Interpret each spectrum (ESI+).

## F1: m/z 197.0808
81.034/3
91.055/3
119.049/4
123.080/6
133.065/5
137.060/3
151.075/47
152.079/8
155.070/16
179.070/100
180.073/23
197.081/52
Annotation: [M+H]+, C10H12O4, c1(OC)cc(OC)cc(O)c1C(C)=O, Xanthoxylin [level 2] Regioisomers cannot be ruled out by MS2. tR 345 s.
Peaks:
  81.034 C5H5O+
  91.055 C7H7+
  119.049 C8H7O+ loss of C2H6O3
  123.080 C8H11O+ loss of C2H2O3
  133.065 C9H9O+ loss of CH2O2 + H2O
  137.060 C8H9O2+ loss of C2H4O2
  151.075 C9H11O2+ loss of CH2O2
  155.070 C8H11O3+ loss of C2H2O
  179.070 C10H11O3+ loss of H2O
  197.081 C10H13O4+ (precursor)

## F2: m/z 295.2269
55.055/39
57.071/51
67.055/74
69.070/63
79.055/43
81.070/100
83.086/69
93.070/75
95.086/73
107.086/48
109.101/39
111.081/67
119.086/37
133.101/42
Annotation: [M+H]+ of FA 18:3;O, C18H30O3; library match, given at the level the spectrum supports. Compound class: fatty acid. tR 346 s.
Peaks:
  55.055 C4H7+
  57.071 C4H9+
  67.055 C5H7+
  69.070 C5H9+
  79.055 C6H7+
  81.070 C6H9+
  83.086 C6H11+
  93.070 C7H9+
  95.086 C7H11+
  107.086 C8H11+
  109.101 C8H13+
  119.086 C9H11+

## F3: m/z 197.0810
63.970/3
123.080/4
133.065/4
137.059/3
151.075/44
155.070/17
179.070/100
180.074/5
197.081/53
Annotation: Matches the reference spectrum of Xanthoxylin. Formula C10H12O4, ion [M+H]+, structure O(C)c1cc(O)c(C(C)=O)c(OC)c1. tR 348 s.
Peaks:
  123.080 C8H11O+ loss of C2H2O3
  133.065 C9H9O+ loss of CH2O2 + H2O
  137.059 C8H9O2+ loss of C2H4O2
  151.075 C9H11O2+ loss of CH2O2
  155.070 C8H11O3+ loss of C2H2O
  179.070 C10H11O3+ loss of H2O
  197.081 C10H13O4+ (precursor)

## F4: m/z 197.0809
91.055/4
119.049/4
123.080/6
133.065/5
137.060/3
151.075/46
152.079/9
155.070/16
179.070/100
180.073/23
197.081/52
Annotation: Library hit: Xanthoxylin; C10H12O4; [M+H]+; COc1cc(O)c(C(C)=O)c(OC)c1. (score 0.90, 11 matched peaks). tR 349 s.
Peaks:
  91.055 C7H7+
  119.049 C8H7O+ loss of C2H6O3
  123.080 C8H11O+ loss of C2H2O3
  133.065 C9H9O+ loss of CH2O2 + H2O
  137.060 C8H9O2+ loss of C2H4O2
  151.075 C9H11O2+ loss of CH2O2
  155.070 C8H11O3+ loss of C2H2O
  179.070 C10H11O3+ loss of H2O
  197.081 C10H13O4+ (precursor)

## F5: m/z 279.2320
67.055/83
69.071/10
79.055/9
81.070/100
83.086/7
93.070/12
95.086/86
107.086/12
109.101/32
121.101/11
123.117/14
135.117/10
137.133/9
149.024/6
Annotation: FA 18:2;O, C18H32O3, [M+H-H2O]+ (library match). Belongs to fatty acid. tR 349 s.
Peaks:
  67.055 C5H7+
  69.071 C5H9+
  79.055 C6H7+
  81.070 C6H9+
  83.086 C6H11+
  93.070 C7H9+
  95.086 C7H11+
  107.086 C8H11+
  109.101 C8H13+
  123.117 C9H15+
  137.133 C10H17+

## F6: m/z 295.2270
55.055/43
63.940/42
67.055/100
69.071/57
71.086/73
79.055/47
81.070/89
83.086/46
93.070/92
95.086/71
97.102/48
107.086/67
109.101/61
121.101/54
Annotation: [M+H]+ of FA 18:3;O, C18H30O3; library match, given at the level the spectrum supports. The places of the oxygens and of any double bond are not determined. tR 350 s.
Peaks:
  55.055 C4H7+
  67.055 C5H7+
  69.071 C5H9+
  71.086 C5H11+
  79.055 C6H7+
  81.070 C6H9+
  83.086 C6H11+
  93.070 C7H9+
  95.086 C7H11+
  97.102 C7H13+
  107.086 C8H11+
  109.101 C8H13+

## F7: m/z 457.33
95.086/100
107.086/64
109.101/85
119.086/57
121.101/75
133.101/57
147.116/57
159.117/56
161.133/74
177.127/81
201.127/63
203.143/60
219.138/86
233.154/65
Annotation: No confident match or formula. tR 351 s.

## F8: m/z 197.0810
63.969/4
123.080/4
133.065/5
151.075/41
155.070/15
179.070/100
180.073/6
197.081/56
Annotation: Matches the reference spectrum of Xanthoxylin. Formula C10H12O4, ion [M+H]+, structure COc1cc(O)c(C(C)=O)c(OC)c1. (Organic oxygen compounds / Organooxygen compounds). tR 351 s.
Peaks:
  123.080 C8H11O+ loss of C2H2O3
  133.065 C9H9O+ loss of CH2O2 + H2O
  151.075 C9H11O2+ loss of CH2O2
  155.070 C8H11O3+ loss of C2H2O
  179.070 C10H11O3+ loss of H2O
  197.081 C10H13O4+ (precursor)

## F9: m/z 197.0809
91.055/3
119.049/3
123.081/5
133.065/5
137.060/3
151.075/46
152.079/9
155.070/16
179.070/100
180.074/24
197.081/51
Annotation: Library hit: Xanthoxylin; C10H12O4; [M+H]+; COc1cc(O)c(C(C)=O)c(OC)c1. tR 352 s.
Peaks:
  91.055 C7H7+
  119.049 C8H7O+ loss of C2H6O3
  123.081 C8H11O+ loss of C2H2O3
  133.065 C9H9O+ loss of CH2O2 + H2O
  137.060 C8H9O2+ loss of C2H4O2
  151.075 C9H11O2+ loss of CH2O2
  155.070 C8H11O3+ loss of C2H2O
  179.070 C10H11O3+ loss of H2O
  197.081 C10H13O4+ (precursor)

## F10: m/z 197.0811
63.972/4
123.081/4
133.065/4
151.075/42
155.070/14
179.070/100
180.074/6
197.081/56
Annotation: [M+H]+ of Xanthoxylin (C10H12O4); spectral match. COc1cc(O)c(C(C)=O)c(OC)c1 Isomers are not excluded. Class: Organic oxygen compounds > Organooxygen compounds. tR 355 s.
Peaks:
  123.081 C8H11O+ loss of C2H2O3
  133.065 C9H9O+ loss of CH2O2 + H2O
  151.075 C9H11O2+ loss of CH2O2
  155.070 C8H11O3+ loss of C2H2O
  179.070 C10H11O3+ loss of H2O
  197.081 C10H13O4+ (precursor)

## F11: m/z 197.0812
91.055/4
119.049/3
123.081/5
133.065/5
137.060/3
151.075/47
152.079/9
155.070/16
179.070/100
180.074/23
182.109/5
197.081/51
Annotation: Level 2: Xanthoxylin | C10H12O4 | [M+H]+ | O(C)c1cc(O)c(C(C)=O)c(OC)c1. Compound class: Organic oxygen compounds > Organooxygen compounds. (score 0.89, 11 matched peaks). tR 356 s.
Peaks:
  91.055 C7H7+
  119.049 C8H7O+ loss of C2H6O3
  123.081 C8H11O+ loss of C2H2O3
  133.065 C9H9O+ loss of CH2O2 + H2O
  137.060 C8H9O2+ loss of C2H4O2
  151.075 C9H11O2+ loss of CH2O2
  155.070 C8H11O3+ loss of C2H2O
  179.070 C10H11O3+ loss of H2O
  197.081 C10H13O4+ (precursor)

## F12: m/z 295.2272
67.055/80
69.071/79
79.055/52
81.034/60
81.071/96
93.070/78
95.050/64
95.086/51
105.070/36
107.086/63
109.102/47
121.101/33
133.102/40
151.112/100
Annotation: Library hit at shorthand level: FA 18:3;O | C18H30O3 | [M+H]+. The places of the oxygens and of any double bond are not determined. Class: fatty acid. tR 357 s.
Peaks:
  67.055 C5H7+
  69.071 C5H9+
  79.055 C6H7+
  81.034 C5H5O+
  81.071 C6H9+
  93.070 C7H9+
  95.050 C6H7O+
  95.086 C7H11+
  105.070 C8H9+
  107.086 C8H11+
  109.102 C8H13+
  151.112 C10H15O+

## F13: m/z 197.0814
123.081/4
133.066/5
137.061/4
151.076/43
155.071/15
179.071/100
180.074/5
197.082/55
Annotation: C10H12O4, seen as [M+H]+. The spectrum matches Xanthoxylin, COc1cc(O)c(C(C)=O)c(OC)c1 (MSI level 2). No standard was run, so an isomer is possible. Belongs to Organic oxygen compounds / Organooxygen compounds. tR 358 s.
Peaks:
  123.081 C8H11O+ loss of C2H2O3
  133.066 C9H9O+ loss of CH2O2 + H2O
  137.061 C8H9O2+ loss of C2H4O2
  151.076 C9H11O2+ loss of CH2O2
  155.071 C8H11O3+ loss of C2H2O
  179.071 C10H11O3+ loss of H2O
  197.082 C10H13O4+ (precursor)

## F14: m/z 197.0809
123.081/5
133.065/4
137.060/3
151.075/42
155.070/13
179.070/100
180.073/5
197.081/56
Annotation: Neutral formula C10H12O4 ([M+H]+); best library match Xanthoxylin, SMILES c1(OC)cc(O)c(C(C)=O)c(OC)c1. No standard was run, so an isomer is possible. tR 361 s.
Peaks:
  123.081 C8H11O+ loss of C2H2O3
  133.065 C9H9O+ loss of CH2O2 + H2O
  137.060 C8H9O2+ loss of C2H4O2
  151.075 C9H11O2+ loss of CH2O2
  155.070 C8H11O3+ loss of C2H2O
  179.070 C10H11O3+ loss of H2O
  197.081 C10H13O4+ (precursor)

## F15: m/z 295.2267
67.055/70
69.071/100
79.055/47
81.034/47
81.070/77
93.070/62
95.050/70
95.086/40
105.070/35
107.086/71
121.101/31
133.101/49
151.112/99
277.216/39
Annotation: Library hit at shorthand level: FA 18:3;O | C18H30O3 | [M+H]+. The places of the oxygens and of any double bond are not determined. tR 363 s.
Peaks:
  67.055 C5H7+
  69.071 C5H9+
  79.055 C6H7+
  81.034 C5H5O+
  81.070 C6H9+
  93.070 C7H9+
  95.050 C6H7O+
  95.086 C7H11+
  105.070 C8H9+
  107.086 C8H11+
  151.112 C10H15O+
  277.216 C18H29O2+ loss of H2O

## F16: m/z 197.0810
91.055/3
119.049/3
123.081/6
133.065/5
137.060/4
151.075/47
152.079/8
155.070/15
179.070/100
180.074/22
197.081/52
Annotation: [M+H]+ of Xanthoxylin (C10H12O4); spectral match. COc1cc(O)c(C(C)=O)c(OC)c1 No standard was run, so an isomer is possible. Compound class: Organooxygen compounds. tR 364 s.
Peaks:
  91.055 C7H7+
  119.049 C8H7O+ loss of C2H6O3
  123.081 C8H11O+ loss of C2H2O3
  133.065 C9H9O+ loss of CH2O2 + H2O
  137.060 C8H9O2+ loss of C2H4O2
  151.075 C9H11O2+ loss of CH2O2
  155.070 C8H11O3+ loss of C2H2O
  179.070 C10H11O3+ loss of H2O
  197.081 C10H13O4+ (precursor)

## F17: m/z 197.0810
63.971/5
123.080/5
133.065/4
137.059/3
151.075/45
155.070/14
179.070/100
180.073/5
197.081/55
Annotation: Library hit: Xanthoxylin; C10H12O4; [M+H]+; COc1cc(O)c(C(C)=O)c(OC)c1. tR 364 s.
Peaks:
  123.080 C8H11O+ loss of C2H2O3
  133.065 C9H9O+ loss of CH2O2 + H2O
  137.059 C8H9O2+ loss of C2H4O2
  151.075 C9H11O2+ loss of CH2O2
  155.070 C8H11O3+ loss of C2H2O
  179.070 C10H11O3+ loss of H2O
  197.081 C10H13O4+ (precursor)

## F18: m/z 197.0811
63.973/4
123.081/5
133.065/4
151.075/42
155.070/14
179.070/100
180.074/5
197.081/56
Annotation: [M+H]+ of Xanthoxylin (C10H12O4); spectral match. COc1cc(O)c(C(C)=O)c(OC)c1. Class: Organooxygen compounds. tR 368 s.
Peaks:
  123.081 C8H11O+ loss of C2H2O3
  133.065 C9H9O+ loss of CH2O2 + H2O
  151.075 C9H11O2+ loss of CH2O2
  155.070 C8H11O3+ loss of C2H2O
  179.070 C10H11O3+ loss of H2O
  197.081 C10H13O4+ (precursor)

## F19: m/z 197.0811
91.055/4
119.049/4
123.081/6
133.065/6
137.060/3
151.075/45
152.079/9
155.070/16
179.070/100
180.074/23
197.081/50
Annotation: [M+H]+ of Xanthoxylin (C10H12O4); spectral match. c1(O)cc(OC)cc(OC)c1C(C)=O No standard was run, so an isomer is possible. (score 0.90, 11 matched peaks). tR 368 s.
Peaks:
  91.055 C7H7+
  119.049 C8H7O+ loss of C2H6O3
  123.081 C8H11O+ loss of C2H2O3
  133.065 C9H9O+ loss of CH2O2 + H2O
  137.060 C8H9O2+ loss of C2H4O2
  151.075 C9H11O2+ loss of CH2O2
  155.070 C8H11O3+ loss of C2H2O
  179.070 C10H11O3+ loss of H2O
  197.081 C10H13O4+ (precursor)

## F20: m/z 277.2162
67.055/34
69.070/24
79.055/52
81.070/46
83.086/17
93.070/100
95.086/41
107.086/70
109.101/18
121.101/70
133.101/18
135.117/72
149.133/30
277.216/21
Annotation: FA 18:3;O, C18H30O3, [M+H-H2O]+ (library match). Compound class: fatty acid. tR 370 s.
Peaks:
  67.055 C5H7+
  69.070 C5H9+
  79.055 C6H7+
  81.070 C6H9+
  83.086 C6H11+
  93.070 C7H9+
  95.086 C7H11+
  107.086 C8H11+
  109.101 C8H13+
  149.133 C11H17+
  277.216 C18H29O2+ (precursor)

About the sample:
Organism or sample type: Euphorbiaceae
Instrument: Q-Exactive Plus
Preparation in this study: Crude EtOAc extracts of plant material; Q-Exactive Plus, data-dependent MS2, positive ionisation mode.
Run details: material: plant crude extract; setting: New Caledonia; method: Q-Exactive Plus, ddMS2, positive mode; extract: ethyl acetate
Data set: New Caledonian Euphorbiaceae part1
Tags: euphorbiaceae, new-caledonia
Accession: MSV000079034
